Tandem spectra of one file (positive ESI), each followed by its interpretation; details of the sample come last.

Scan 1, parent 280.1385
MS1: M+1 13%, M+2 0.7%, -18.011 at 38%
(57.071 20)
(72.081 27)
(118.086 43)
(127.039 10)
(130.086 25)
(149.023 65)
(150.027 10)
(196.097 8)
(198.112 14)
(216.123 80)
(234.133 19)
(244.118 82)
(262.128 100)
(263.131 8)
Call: Likely formula C11H21NO7 ([M+H]+, ion C11H22NO7+). Likely class: Carboxylic acids and derivatives. (p = 0.99). Retention time: 2.1 min. Collision energy 30.
Assigned peaks: 57.071 C4H9+; 72.081 C4H10N+; 118.086 C5H12NO2+; 127.039 C6H7O3+; 130.086 C6H12NO2+; 149.023 C8H5O3+; 196.097 C10H14NO3+; 198.112 C10H16NO3+; 216.123 C10H18NO4+; 234.133 C10H20NO5+; 244.118 C11H18NO5+; 262.128 C11H20NO6+

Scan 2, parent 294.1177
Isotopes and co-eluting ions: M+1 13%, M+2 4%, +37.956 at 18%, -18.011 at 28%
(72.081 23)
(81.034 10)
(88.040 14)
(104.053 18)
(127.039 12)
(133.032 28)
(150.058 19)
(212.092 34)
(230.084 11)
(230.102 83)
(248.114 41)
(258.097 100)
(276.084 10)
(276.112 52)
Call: Likely formula C11H19NO8 ([M+H]+, ion C11H20NO8+). (p = 0.97). Retention time: 2.1 min. Collision energy 30.
Chance of each structure for C11H19NO8 [M+H]+: CC(C)C(NC(=O)C1OC(O)C(O)C(O)C1O)C(=O)O (in silico) (13%); something else (87%)
Assigned peaks: 72.081 C4H10N+; 81.034 C5H5O+; 88.040 C3H6NO2+; 127.039 C6H7O3+; 212.092 C10H14NO4+; 230.102 C10H16NO5+; 248.114 C10H18NO6+; 258.097 C11H16NO6+; 276.084 C11H16O8+•

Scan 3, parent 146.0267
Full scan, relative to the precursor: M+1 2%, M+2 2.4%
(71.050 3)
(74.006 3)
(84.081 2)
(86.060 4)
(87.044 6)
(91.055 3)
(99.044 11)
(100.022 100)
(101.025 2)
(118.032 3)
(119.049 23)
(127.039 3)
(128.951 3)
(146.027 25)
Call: The ion is C5H8NO2S+. Likely class: Carboxylic acids and derivatives. (p = 0.93). Retention time: 2.1 min. Collision energy 30.
Assigned peaks: 86.060 C4H8NO+; 87.044 C4H7O2+; 99.044 C5H7O2+; 100.022 C4H6NS+; 146.027 C5H8NO2S+ precursor

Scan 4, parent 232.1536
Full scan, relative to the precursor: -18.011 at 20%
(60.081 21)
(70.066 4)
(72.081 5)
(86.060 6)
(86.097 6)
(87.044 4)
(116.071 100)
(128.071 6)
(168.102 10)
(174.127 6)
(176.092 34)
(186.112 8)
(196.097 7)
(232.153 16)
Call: The ion is C11H22NO4+. Likely class: Carboxylic acids and derivatives. (p = 0.99). Retention time: 2.1 min. Collision energy 30.
Assigned peaks: 60.081 C3H10N+; 72.081 C4H10N+; 86.060 C4H8NO+; 86.097 C5H12N+; 87.044 C4H7O2+; 116.071 C5H10NO2+; 128.071 C6H10NO2+; 168.102 C9H14NO2+; 176.092 C7H14NO4+; 186.112 C9H16NO3+; 232.153 C11H22NO4+ precursor

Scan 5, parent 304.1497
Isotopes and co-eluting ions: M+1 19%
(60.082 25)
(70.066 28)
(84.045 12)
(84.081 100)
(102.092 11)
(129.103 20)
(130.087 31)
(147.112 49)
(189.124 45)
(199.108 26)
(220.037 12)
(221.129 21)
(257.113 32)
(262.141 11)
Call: Likely formula C12H21N3O6 ([M+H]+, ion C12H22N3O6+). Likely class: Carboxylic acids and derivatives. (p = 0.94). Retention time: 2.1 min. Collision energy 30.
Assigned peaks: 60.082 C3H10N+; 70.066 C4H8N+; 84.045 C4H6NO+; 84.081 C5H10N+; 102.092 C5H12NO+; 129.103 C6H13N2O+; 130.087 C6H12NO2+; 147.112 C6H15N2O2+; 189.124 C8H17N2O3+; 199.108 C9H15N2O3+; 257.113 C11H17N2O5+; 262.141 C10H20N3O5+

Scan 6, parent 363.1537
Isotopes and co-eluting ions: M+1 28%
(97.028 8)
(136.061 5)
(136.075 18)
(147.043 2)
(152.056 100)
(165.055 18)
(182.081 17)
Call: Not annotated. Retention time: 2.2 min. Collision energy 30.

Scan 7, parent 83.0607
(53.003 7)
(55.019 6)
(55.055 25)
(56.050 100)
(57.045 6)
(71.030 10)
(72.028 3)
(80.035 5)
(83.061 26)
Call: No annotation. Retention time: 2.2 min. Collision energy 30.

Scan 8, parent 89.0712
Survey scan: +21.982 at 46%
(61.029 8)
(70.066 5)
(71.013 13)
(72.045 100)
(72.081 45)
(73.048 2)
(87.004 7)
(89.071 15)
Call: Likely formula C3H8N2O ([M+H]+, ion C3H9N2O+). (p = 0.95). Retention time: 2.2 min. Collision energy 30.
Chance of each structure for C3H8N2O [M+H]+: beta-alaninamide, NCCC(N)=O (29%); 1,1-Dimethylurea, CN(C)C(N)=O (8%); something else (63%)
Assigned peaks: 72.045 C3H6NO+; 89.071 C3H9N2O+ precursor

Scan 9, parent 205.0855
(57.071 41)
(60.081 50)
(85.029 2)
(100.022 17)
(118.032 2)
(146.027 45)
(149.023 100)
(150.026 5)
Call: The ion is C12H13O3+. (p = 0.99). Retention time: 2.3 min. Collision energy 30.
Chance of each structure for C12H14O4 [M+H-H2O]+: Monobutyl phthalate, CCCCOC(=O)c1ccccc1C(=O)O (17%); something else (83%)
Assigned peaks: 57.071 C4H9+; 149.023 C8H5O3+

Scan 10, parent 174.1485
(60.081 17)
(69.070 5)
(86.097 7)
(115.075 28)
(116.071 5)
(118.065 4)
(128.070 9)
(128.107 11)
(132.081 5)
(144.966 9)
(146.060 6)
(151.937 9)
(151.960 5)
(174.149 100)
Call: The ion is C9H20NO2+. (p = 0.99). Retention time: 2.3 min. Collision energy 30.
Chance of each structure for C9H20NO2 [M]+: [(2R)-2-hydroxy-4-oxohexyl]-trimethylazanium, CCC(=O)CC(O)C[N+](C)(C)C (38%); Muscarine, CC1OC(C[N+](C)(C)C)CC1O (7%); something else (55%)
Assigned peaks: 60.081 C3H10N+; 69.070 C5H9+; 86.097 C5H12N+; 115.075 C6H11O2+; 116.071 C5H10NO2+; 128.107 C7H14NO+; 174.149 C9H20NO2+ precursor

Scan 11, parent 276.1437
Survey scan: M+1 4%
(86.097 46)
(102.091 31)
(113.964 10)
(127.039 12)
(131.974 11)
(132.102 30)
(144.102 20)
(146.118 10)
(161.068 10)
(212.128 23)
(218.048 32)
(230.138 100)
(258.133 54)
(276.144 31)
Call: The ion is C12H22NO6+. Likely class: Carboxylic acids and derivatives. (p = 1.00). Retention time: 2.3 min. Collision energy 30.
Assigned peaks: 86.097 C5H12N+; 102.091 C5H12NO+; 127.039 C6H7O3+; 132.102 C6H14NO2+; 144.102 C7H14NO2+; 146.118 C7H16NO2+; 212.128 C11H18NO3+; 230.138 C11H20NO4+; 258.133 C12H20NO5+; 276.144 C12H22NO6+ precursor

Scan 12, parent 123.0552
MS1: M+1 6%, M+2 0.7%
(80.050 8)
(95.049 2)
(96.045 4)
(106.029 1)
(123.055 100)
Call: [M+H]+ of C6H6N2O: Nicotinamide, NC(=O)c1cccnc1. Likely class: Pyridines and derivatives. (p = 0.91). Retention time: 2.3 min. Collision energy 30.
Chance of each structure for C6H6N2O [M+H]+: Nicotinamide, NC(=O)c1cccnc1 (91%); something else (9%)
Assigned peaks: 80.050 C5H6N+; 96.045 C5H6NO+; 106.029 C6H4NO+; 123.055 C6H7N2O+ precursor

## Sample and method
Organism: Mus musculus
Mass spectrometer: Thermo Q Exactive Orbitrap
This injection: material: kidney; treatment: unilateral ischemia-reperfusion (UIR); time: day 21 after surgery; strain: C57BL/6; method: positive mode; surgery: UIR
Data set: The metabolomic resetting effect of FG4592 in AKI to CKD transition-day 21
